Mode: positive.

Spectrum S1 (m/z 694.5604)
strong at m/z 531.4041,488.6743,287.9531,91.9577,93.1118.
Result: No confident match or formula. RT = 4.5 min Energy setting: 35.

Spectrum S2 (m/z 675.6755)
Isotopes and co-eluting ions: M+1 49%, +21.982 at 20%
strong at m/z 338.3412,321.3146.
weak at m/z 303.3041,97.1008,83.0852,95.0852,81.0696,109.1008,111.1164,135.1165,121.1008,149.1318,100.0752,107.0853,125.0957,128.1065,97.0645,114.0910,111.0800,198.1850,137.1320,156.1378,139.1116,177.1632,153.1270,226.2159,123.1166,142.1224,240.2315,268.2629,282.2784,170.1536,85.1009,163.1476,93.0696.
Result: Composition C44H87N2O2+; not identified further. Confidence 0.98. RT = 4.6 min Energy setting: 35.
Annotated peaks: 338.3412: C22H44NO+ | 321.3146: C22H41O+ | 303.3041: C22H39+ | 97.1008: C7H13+ | 95.0852: C7H11+ | 83.0852: C6H11+

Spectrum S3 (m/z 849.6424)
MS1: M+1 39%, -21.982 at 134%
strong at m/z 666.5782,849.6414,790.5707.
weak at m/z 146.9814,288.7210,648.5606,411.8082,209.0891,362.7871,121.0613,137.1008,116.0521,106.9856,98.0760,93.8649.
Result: Unassigned. RT = 4.8 min Energy setting: 35.

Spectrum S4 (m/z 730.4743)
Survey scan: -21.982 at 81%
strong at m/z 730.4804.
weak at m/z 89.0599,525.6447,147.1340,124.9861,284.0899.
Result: Unknown. RT = 4.8 min Energy setting: 35.

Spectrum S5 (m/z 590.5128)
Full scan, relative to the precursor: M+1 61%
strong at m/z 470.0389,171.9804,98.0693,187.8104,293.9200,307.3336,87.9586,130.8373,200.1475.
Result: Unassigned. RT = 5.0 min Energy setting: 35.

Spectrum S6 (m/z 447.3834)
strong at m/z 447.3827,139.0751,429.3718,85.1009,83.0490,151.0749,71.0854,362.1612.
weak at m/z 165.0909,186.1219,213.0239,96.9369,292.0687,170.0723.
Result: Tentative composition C29H51O3+. Confidence 0.90. RT = 5.0 min Energy setting: 35.
Annotated peaks: 447.3827: C29H51O3+ (precursor) | 429.3718: C29H49O2+ (loss of H2O) | 165.0909: C10H13O2+ | 151.0749: C9H11O2+ | 139.0751: C8H11O2+ | 85.1009: C6H13+ | 83.0490: C5H7O+ | 71.0854: C5H11+

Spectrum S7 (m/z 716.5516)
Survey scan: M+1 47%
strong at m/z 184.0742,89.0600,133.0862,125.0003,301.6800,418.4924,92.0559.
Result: Unknown. RT = 5.1 min Energy setting: 35.

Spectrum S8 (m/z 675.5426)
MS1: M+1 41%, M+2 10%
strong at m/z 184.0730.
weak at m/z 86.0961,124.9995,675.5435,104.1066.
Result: Likely formula C37H75N2O6P ([M+H]+, ion C37H76N2O6P+). Confidence 0.96. RT = 5.3 min Energy setting: 35.
Annotated peaks: 675.5435: C37H76N2O6P+ (precursor) | 184.0730: C5H15NO4P+ | 124.9995: C2H6O4P+ | 86.0961: C5H12N+

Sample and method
Sample origin: Homo sapiens
Acquired on: Obitrap ID-X Tribrid
Run details: time: 2-10 days (fresh, pre-placement); decomposition stage: Fresh; clinical group: deceased body donor; method: reversed-phase C18, positive ESI, lipidomics; material: tibial bone
Project: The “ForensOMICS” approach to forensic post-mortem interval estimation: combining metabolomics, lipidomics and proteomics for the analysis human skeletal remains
